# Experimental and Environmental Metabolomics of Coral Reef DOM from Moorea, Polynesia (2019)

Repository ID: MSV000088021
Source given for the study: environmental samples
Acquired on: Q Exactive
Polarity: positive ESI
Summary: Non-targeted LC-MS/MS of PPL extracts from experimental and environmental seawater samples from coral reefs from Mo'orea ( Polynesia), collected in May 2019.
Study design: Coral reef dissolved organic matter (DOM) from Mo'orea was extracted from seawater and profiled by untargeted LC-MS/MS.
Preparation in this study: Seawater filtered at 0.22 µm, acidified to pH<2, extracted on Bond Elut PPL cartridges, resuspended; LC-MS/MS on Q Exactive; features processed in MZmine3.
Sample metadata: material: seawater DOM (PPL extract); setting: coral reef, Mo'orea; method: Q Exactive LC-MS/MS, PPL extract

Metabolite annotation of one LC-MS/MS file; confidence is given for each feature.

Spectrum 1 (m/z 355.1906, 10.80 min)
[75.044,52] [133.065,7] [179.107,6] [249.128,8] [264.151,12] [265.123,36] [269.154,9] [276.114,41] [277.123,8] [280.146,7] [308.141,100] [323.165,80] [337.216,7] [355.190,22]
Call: The ion is C22H27O4+.
Peak formulas, by exact mass: m/z 75.044 C3H7O2+ | m/z 133.065 C9H9O+ | m/z 179.107 C11H15O2+ (C11H12O2 lost) | m/z 249.128 C18H17O+ (C4H10O3 lost) | m/z 265.123 C18H17O2+ (C4H10O2 lost) | m/z 269.154 C18H21O2+ (C4H6O2 lost) | m/z 277.123 C19H17O2+ (C3H10O2 lost) | m/z 323.165 C21H23O3+ (CH4O lost) | m/z 355.190 C22H27O4+ precursor

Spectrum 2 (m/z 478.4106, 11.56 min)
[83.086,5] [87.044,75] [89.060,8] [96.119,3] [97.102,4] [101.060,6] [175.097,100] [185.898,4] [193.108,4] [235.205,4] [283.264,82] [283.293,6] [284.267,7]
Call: Ion C26H56NO6+, likely [M+NH4]+ of C26H52O6; structure open.
Structure candidates for C26H52O6 [M+NH4]+, most likely first: 0.15 tetradecyl 4-[2-[2-(2-ethoxyethoxy)ethoxy]ethoxy]butanoate, CCCCCCCCCCCCCCOC(=O)CCCOCCOCCOCCOCC | 0.85 something else
Peak formulas, by exact mass: m/z 83.086 C6H11+ | m/z 87.044 C4H7O2+ | m/z 97.102 C7H13+ | m/z 101.060 C5H9O2+ | m/z 175.097 C8H15O4+ | m/z 193.108 C8H17O5+

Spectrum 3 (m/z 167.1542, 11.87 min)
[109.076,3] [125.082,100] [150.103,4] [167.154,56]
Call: No annotation.

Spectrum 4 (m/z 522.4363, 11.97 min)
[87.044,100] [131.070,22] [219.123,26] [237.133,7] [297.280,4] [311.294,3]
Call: Ion C28H60NO7+, likely [M+NH4]+ of C28H56O7; structure open. Likely class: Carboxylic acids and derivatives.
Structure candidates for C28H56O7 [M+NH4]+, most likely first: 0.50 CCCCCCCCCCCCCCCCOCCOCCOCCOCCOCCOC(C)=O | 0.50 something else
Peak formulas, by exact mass: m/z 87.044 C4H7O2+ | m/z 131.070 C6H11O3+ | m/z 219.123 C10H19O5+ | m/z 237.133 C10H21O6+

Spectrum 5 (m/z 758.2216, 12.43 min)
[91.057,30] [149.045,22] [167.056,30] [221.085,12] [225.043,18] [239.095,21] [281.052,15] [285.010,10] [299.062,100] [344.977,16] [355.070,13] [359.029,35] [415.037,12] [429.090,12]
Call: Not annotated.

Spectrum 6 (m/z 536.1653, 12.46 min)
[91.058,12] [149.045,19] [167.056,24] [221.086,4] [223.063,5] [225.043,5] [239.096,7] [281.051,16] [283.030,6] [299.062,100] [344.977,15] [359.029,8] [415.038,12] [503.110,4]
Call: Unknown.

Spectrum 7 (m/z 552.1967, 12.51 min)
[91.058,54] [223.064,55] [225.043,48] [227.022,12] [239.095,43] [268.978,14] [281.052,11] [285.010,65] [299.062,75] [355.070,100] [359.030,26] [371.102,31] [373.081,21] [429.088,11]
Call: Not annotated.

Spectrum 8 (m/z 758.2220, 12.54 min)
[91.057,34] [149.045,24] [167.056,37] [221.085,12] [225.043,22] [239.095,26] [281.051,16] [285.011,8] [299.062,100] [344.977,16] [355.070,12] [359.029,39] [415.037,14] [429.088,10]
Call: No confident match or formula.

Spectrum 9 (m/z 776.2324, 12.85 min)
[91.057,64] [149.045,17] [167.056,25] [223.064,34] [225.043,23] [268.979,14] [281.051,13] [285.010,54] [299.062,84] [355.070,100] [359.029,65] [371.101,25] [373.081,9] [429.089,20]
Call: No confident match or formula.

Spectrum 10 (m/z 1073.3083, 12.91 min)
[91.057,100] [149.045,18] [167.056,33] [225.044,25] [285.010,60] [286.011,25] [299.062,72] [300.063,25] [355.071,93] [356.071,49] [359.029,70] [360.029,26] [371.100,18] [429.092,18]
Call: Not annotated.

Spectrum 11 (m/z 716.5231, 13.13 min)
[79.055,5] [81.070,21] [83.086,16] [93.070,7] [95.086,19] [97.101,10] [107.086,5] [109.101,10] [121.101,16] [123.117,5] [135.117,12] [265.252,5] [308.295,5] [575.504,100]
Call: Level 3: PE 34:2 | C39H74NO8P | [M+H]+. Sum composition; the individual chains are not resolved.
Peak formulas, by exact mass: m/z 79.055 C6H7+ | m/z 81.070 C6H9+ | m/z 83.086 C6H11+ | m/z 93.070 C7H9+ | m/z 95.086 C7H11+ | m/z 97.101 C7H13+ | m/z 107.086 C8H11+ | m/z 109.101 C8H13+ | m/z 121.101 C9H13+ | m/z 123.117 C9H15+ | m/z 135.117 C10H15+ | m/z 265.252 C18H33O+ | m/z 308.295 C20H38NO+ | m/z 575.504 C37H67O4+ (C2H8NO4P lost)
